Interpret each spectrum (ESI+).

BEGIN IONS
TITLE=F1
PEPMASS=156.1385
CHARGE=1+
128.1436 100 C8H18N+ (CO lost)
112.1123 74 C7H14N+ (C2H4O lost)
156.1384 52 C9H18NO+ precursor
69.0703 38 C5H9+ (C4H9NO lost)
106.9921 28
97.0649 28 C6H9O+ (C3H9N lost)
125.0029 27
112.0758 26 C6H10NO+ (C3H8 lost)
95.0856 24 C7H11+ (C2H7NO lost)
56.0500 14 C3H6N+
72.0448 13 C3H6NO+ (C6H12 lost)
111.0807 11 C7H11O+ (C2H7N lost)
97.0077 10
55.0548 9 C4H7+
129.1469 9
72.0811 9 C4H10N+ (C5H8O lost)
111.9684 9
70.0655 8 C4H8N+ (C5H10O lost)
93.0700 8 C7H9+ (C2H9NO lost)
78.9973 7
139.0758 7
71.0495 7 C4H7O+ (C5H11N lost)
END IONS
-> Ion formula C9H18NO+; adduct and structure open. Confidence 0.97. Retention time: 128 s.

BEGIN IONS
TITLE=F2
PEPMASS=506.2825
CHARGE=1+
89.0599 100 C4H9O2+
133.0863 59 C6H13O3+
327.2017 42 C14H31O8+
177.1124 15 C8H17O4+
328.2048 12
159.0919 10
244.1084 8
86.0967 7
70.0655 6
116.0707 5
263.0897 4
169.8924 4
91.8911 4
90.0630 4
129.9450 3
399.2954 3
END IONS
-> C20H44NO13+; most likely C20H40O13 as [M+NH4]+. No structure assigned. Likely class: Organooxygen compounds. Confidence 0.93. Retention time: 131 s.
Chance of each structure for C20H40O13 [M+NH4]+: OCCOCCOCCOCCOCCOCCOCCOC1OC(CO)C(O)C(O)C1O (in silico) (20%) | not listed (80%)

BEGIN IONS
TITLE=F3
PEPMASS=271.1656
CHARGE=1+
271.1656 100 C13H23N2O4+ precursor
182.0969 22 C13H12N+ (H11NO4 lost)
136.0761 4 C8H10NO+
154.0865 4 C8H12NO2+
144.1023 3 C7H14NO2+
183.1004 3
94.0653 3 C6H8N+
90.0915 3 C4H12NO+
126.0917 2 C7H12NO+
167.0733 2
101.0599 2 C5H9O2+
98.0966 1 C6H12N+
171.1130 1 C8H15N2O2+
108.0808 1
55.0547 1
59.0496 1
253.1548 1
81.0337 1
86.0966 1
99.0441 1
138.0919 1
175.1192 1
END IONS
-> Best ion formula, uncertain: C13H23N2O4+. Confidence 0.72. Retention time: 131 s.

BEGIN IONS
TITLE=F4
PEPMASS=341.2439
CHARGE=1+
220.1699 100 C14H22NO+
135.1172 41 C10H15+
305.2227 21 C18H29N2O2+ (2 H2O lost)
182.1180 18 C10H16NO2+
86.0602 17 C4H8NO+
221.1732 16
164.1072 14 C10H14NO+
323.2332 14 C18H31N2O3+ (H2O lost)
93.0700 11 C7H9+
238.1808 6 C14H24NO2+
126.0918 6 C7H12NO+
178.1231 6 C11H16NO+
98.0601 4 C5H8NO+
181.0495 4
107.0857 4
136.1205 3
87.0442 3
163.0754 3
324.2363 3
306.2260 3
341.2439 3 C18H33N2O4+ precursor
249.1601 3
END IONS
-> Ion formula C18H33N2O4+; adduct and structure open. Confidence 0.95. Retention time: 132 s.

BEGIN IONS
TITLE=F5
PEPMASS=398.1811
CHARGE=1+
167.0705 100 C9H11O3+
104.1071 22
184.0736 18 C9H12O4+•
168.0738 11
86.0966 7
345.1338 5 C19H21O6+ (2 H2O + NH3 lost)
70.0655 3
313.1065 3
191.0710 2
184.0658 2
111.0442 2
346.1384 2
END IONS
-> Ion formula C19H28NO8+; adduct and structure open. Confidence 0.95. Retention time: 134 s.

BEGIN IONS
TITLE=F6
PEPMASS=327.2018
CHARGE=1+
89.0598 100 C4H9O2+ from *CCOCCO
133.0863 54 C6H13O3+ from *CCOCCOCCO
99.0442 13 C5H7O2+
177.1125 9 C8H17O4+ from *CCOCCOCCOCCO
327.2012 5 C14H31O8+ precursor
90.0632 5
134.0896 3
87.0442 3
116.0708 3
117.0548 2
END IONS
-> [M+H]+ of C14H30O8: heptaethylene glycol, OCCOCCOCCOCCOCCOCCOCCO. Likely class: Organooxygen compounds. Confidence 0.99. Retention time: 135 s.
Chance of each structure for C14H30O8 [M+H]+: heptaethylene glycol, OCCOCCOCCOCCOCCOCCOCCO (99%) | not listed (1%)

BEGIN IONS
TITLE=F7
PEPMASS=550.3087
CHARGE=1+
89.0599 100 C4H9O2+
133.0863 63 C6H13O3+
371.2281 27 C16H35O9+
177.1126 14 C8H17O4+
90.0631 5
372.2319 4
134.0898 4
87.0443 3
221.1390 3
327.2023 2
END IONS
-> C22H48NO14+; most likely C22H44O14 as [M+NH4]+. No structure assigned. Likely class: Organooxygen compounds. Confidence 0.99. Retention time: 139 s.
Chance of each structure for C22H44O14 [M+NH4]+: OCCOCCOCCOCCOCCOCCOCCOCCOC1OC(CO)C(O)C(O)C1O (in silico) (20%) | not listed (80%)

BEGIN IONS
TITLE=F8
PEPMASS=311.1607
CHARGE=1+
311.1606 100 C15H23N2O5+ precursor
211.1080 11 C10H15N2O3+
193.0978 10 C10H13N2O2+
101.0598 7 C5H9O2+
55.0548 6 C4H7+
293.1498 6 C15H21N2O4+ (H2O lost)
210.1328 4
96.0444 4 C5H6NO+
209.1289 3 C11H17N2O2+
265.1071 2 C14H17O5+ (CH6N2 lost)
137.0601 2 C8H9O2+
183.1133 2 C9H15N2O2+
70.0655 2 C4H8N+
83.0494 2 C5H7O+
125.0964 2 C8H13O+
120.0657 2 C4H10NO3+
207.0655 1 C11H11O4+
175.0759 1 C11H11O2+
212.1116 1
112.0395 1 C5H6NO2+
293.1362 1
116.0709 1 C5H10NO2+
END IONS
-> Best ion formula, uncertain: C15H23N2O5+. Confidence 0.65. Retention time: 141 s.

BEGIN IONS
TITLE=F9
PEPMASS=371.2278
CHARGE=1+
89.0598 100 C4H9O2+ from *CCOCCO
133.0863 51 C6H13O3+ from *CCOCCOCCO
103.0391 12 C4H7O3+
177.1125 9 C8H17O4+ from *CCOCCOCCOCCO
87.0442 5 C4H7O2+
90.0632 4
134.0895 3
371.2281 3 C16H35O9+ precursor
END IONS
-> [M+H]+ of C16H34O9: Octaethylene glycol, OCCOCCOCCOCCOCCOCCOCCOCCO. Likely class: Organooxygen compounds. Confidence 0.91. Retention time: 144 s.
Chance of each structure for C16H34O9 [M+H]+: Octaethylene glycol, OCCOCCOCCOCCOCCOCCOCCOCCO (91%) | not listed (9%)

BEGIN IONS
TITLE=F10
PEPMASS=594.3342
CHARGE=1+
89.0598 100 C4H9O2+
133.0863 62 C6H13O3+
415.2541 17 C18H39O10+
177.1125 15 C8H17O4+
87.0442 5 C4H7O2+
90.0632 5
134.0896 3
416.2571 3
131.0708 2
221.1389 2
END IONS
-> C24H52NO15+; most likely C24H48O15 as [M+NH4]+. No structure assigned. Likely class: Organooxygen compounds. Confidence 0.99. Retention time: 144 s.
Chance of each structure for C24H48O15 [M+NH4]+: OCCOCCOCCOCCOCCOCCOCCOCCOCCOC1OC(CO)C(O)C(O)C1O (in silico) (21%) | not listed (79%)

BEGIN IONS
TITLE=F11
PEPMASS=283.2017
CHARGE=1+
98.0602 100 C5H8NO+
180.1386 74 C11H18NO+
265.1912 33 C15H25N2O2+ (H2O lost)
124.0760 23 C7H10NO+
86.0602 10 C4H8NO+
95.0856 10 C7H11+
181.1420 9
266.1947 6
99.0635 5
209.1288 5 C11H17N2O2+ (C4H10O lost)
283.2018 3 C15H27N2O3+ precursor
70.0655 3
END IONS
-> C15H27N2O3+; most likely C15H26N2O3 as [M+H]+. No structure assigned. Confidence 0.78. Retention time: 146 s.

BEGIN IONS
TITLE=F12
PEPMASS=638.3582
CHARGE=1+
89.0599 100 C4H9O2+
133.0863 62 C6H13O3+
177.1123 13 C8H17O4+
459.2808 6 C20H43O11+
87.0442 5 C4H7O2+
90.0632 5
134.0896 4
178.1162 2
72.0811 2
131.0705 2
END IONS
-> C26H56NO16+; most likely C26H52O16 as [M+NH4]+. No structure assigned. Likely class: Organooxygen compounds. Confidence 0.97. Retention time: 151 s.
Chance of each structure for C26H52O16 [M+NH4]+: OCCOCCOCCOCCOCCOCCOCCOCCOCCOCCOC1OC(CO)C(O)C(O)C1O (in silico) (18%) | OCCOCCOCCOCCOCCOCCOCCOCCOCCOCCOCC1OC(O)C(O)C(O)C1O (4%) | not listed (78%)

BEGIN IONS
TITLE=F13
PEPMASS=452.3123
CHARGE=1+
161.1327 100 C12H17+
152.1073 96 C9H14NO+
246.1855 90 C16H24NO+
190.1231 82 C12H16NO+
180.1387 79 C11H18NO+
98.0602 74 C5H8NO+
86.0602 32 C4H8NO+
416.2910 31 C24H38N3O3+ (2 H2O lost)
331.2381 24 C20H31N2O2+
178.1230 21 C11H16NO+
247.1892 16
181.1419 16
434.3016 15 C24H40N3O4+ (H2O lost)
182.1180 14 C10H16NO2+
162.1360 14
119.0860 14 C9H11+
95.0856 12 C7H11+
191.1265 12
164.1075 12 C10H14NO+
153.1108 11
417.2945 11
275.1758 10 C16H23N2O2+
END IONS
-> Best ion formula, uncertain: C24H42N3O5+. Confidence 0.70. Retention time: 153 s.

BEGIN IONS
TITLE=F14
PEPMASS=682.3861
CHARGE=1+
89.0599 100 C4H9O2+
133.0863 58 C6H13O3+
87.0442 11 C4H7O2+
177.1124 9 C8H17O4+
90.0631 5
134.0898 4
503.3071 3
END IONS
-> C28H60NO17+; most likely C28H56O17 as [M+NH4]+. No structure assigned. Likely class: Organooxygen compounds. Confidence 0.93. Retention time: 154 s.
Chance of each structure for C28H56O17 [M+NH4]+: OCCOCCOCCOCCOCCOCCOCCOCCOCCOCCOCCOC1OC(CO)C(O)C(O)C1O (in silico) (16%) | not listed (84%)

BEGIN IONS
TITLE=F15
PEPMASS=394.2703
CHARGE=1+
206.1544 100 C13H20NO+
121.1014 78 C9H13+
98.0602 45 C5H8NO+
376.2598 35 C21H34N3O3+ (H2O lost)
150.0916 33 C9H12NO+
124.0760 29 C7H10NO+
93.0700 23 C7H9+
291.2069 18 C17H27N2O2+
207.1578 14
235.1443 12 C13H19N2O2+
86.0602 10 C4H8NO+
377.2631 8
209.1288 8 C11H17N2O2+
122.1048 7
292.2104 3
151.0950 3
79.0545 3
180.1385 2
99.0635 2
END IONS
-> Best ion formula, uncertain: C21H36N3O4+. Confidence 0.80. Retention time: 155 s.

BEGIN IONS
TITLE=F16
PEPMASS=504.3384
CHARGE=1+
89.0599 100 C4H9O2+
133.0863 69 C6H13O3+
147.1172 39 C11H15+
150.0917 27 C9H12NO+
177.1125 20 C8H17O4+
176.1074 20 C11H14NO+
87.0442 19 C4H7O2+
112.0759 14
232.1699 12 C15H22NO+
487.3276 7
459.2808 6 C20H43O11+ (C2H7N lost)
131.0705 5 C6H11O3+
235.1439 5
134.0899 4
317.2228 4
504.3371 3 C22H50NO11+ precursor
209.1289 3
90.0632 3
103.0391 3
152.1073 3
113.0598 3
86.0603 3
END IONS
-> Ion formula C22H50NO11+; adduct and structure open. Likely class: Organooxygen compounds. Confidence 0.93. Retention time: 157 s.

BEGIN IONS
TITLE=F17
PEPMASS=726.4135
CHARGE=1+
89.0599 100 C4H9O2+
133.0863 51 C6H13O3+
87.0442 11 C4H7O2+
177.1125 11 C8H17O4+
90.0632 4
134.0898 3
91.8921 2
END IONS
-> C30H64NO18+; most likely C30H60O18 as [M+NH4]+. No structure assigned. Likely class: Organooxygen compounds. Confidence 0.90. Retention time: 158 s.
Chance of each structure for C30H60O18 [M+NH4]+: OCCOCCOCCOCCOCCOCCOCCOCCOCCOCCOCCOCCOC1OC(CO)C(O)C(O)C1O (in silico) (18%) | not listed (82%)

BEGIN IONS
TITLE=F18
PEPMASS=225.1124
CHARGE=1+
119.0858 100 C9H11+
148.0760 97
179.1070 46 C11H15O2+ (CH2O2 lost)
123.0807 42 C8H11O+
149.0965 39 C10H13O+ (C2H4O3 lost)
165.0913 38 C10H13O2+ (C2H4O2 lost)
161.0963 37 C11H13O+ (CH2O2 + H2O lost)
99.0442 33 C5H7O2+
207.1384 32
121.1015 30 C9H13+
137.0966 28 C9H13O+ (C3H4O3 lost)
133.1015 27 C10H13+ (C2H4O4 lost)
93.0700 26 C7H9+
165.0549 23 C9H9O3+ (C3H8O lost)
107.0857 20 C8H11+
225.1107 19 C12H17O4+ precursor
71.0495 19 C4H7O+
167.1070 18 C10H15O2+ (C2H2O2 lost)
151.1120 17 C10H15O+ (C2H2O3 lost)
91.0544 16 C7H7+
209.1540 16
121.0651 14 C8H9O+
END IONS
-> C12H17O4+; most likely C12H16O4 as [M+H]+. No structure assigned. Confidence 0.97. Retention time: 161 s.

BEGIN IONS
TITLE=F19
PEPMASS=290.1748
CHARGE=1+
290.1753 100 C17H24NO3+ precursor
272.1647 13 C17H22NO2+ (H2O lost)
273.1486 13 C17H21O3+ (NH3 lost)
82.0654 9 C5H8N+
189.0914 8 C12H13O2+
209.1540 7 C13H21O2+ (C4H3NO lost)
261.1485 7 C16H21O3+ (CH3N lost)
237.1121 5
169.0863 5 C9H13O3+
151.0759 4 C9H11O2+
205.0868 4 C12H13O3+ (C5H11N lost)
96.0808 4 C6H10N+
255.1230 3
229.0974 3
81.0702 3 C6H9+
255.1381 3 C17H19O2+ (H2O + NH3 lost)
134.0816 3 C5H12NO3+
229.1225 3 C15H17O2+ (C2H7NO lost)
227.1280 2
127.0757 2 C7H11O2+
123.0807 2 C8H11O+
71.0495 2 C4H7O+
END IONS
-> Ion formula C17H24NO3+; adduct and structure open. Confidence 1.00. Retention time: 161 s.

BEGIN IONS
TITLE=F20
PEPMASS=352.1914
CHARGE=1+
352.1912 100 C22H26NO3+ precursor
91.0543 48 C7H7+
260.1283 6 C15H18NO3+ (C7H8 lost)
215.1069 5 C14H15O2+
92.0577 3
334.1807 3 C22H24NO2+ (H2O lost)
245.1176 1 C15H17O3+
123.0444 1 C7H7O2+
172.1125 1 C12H14N+
196.0974 1
120.0810 1 C8H10N+
END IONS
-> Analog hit: donepezil | COc1cc2c(cc1OC)C(=O)C(CC1CCN(Cc3ccccc3)CC1)C2 | [M+H]+ | delta -28.0313 | -C2H4. 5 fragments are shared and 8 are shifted. That gives C22H25NO3 ([M+H]+). Treat the relationship as a lead only. Retention time: 177 s.

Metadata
Organism or sample type: Homo sapiens
MS platform: Q Exactive
Study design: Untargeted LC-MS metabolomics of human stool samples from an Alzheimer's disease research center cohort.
Run details: material: stool
Title: U19 Stanford ADRC Samples
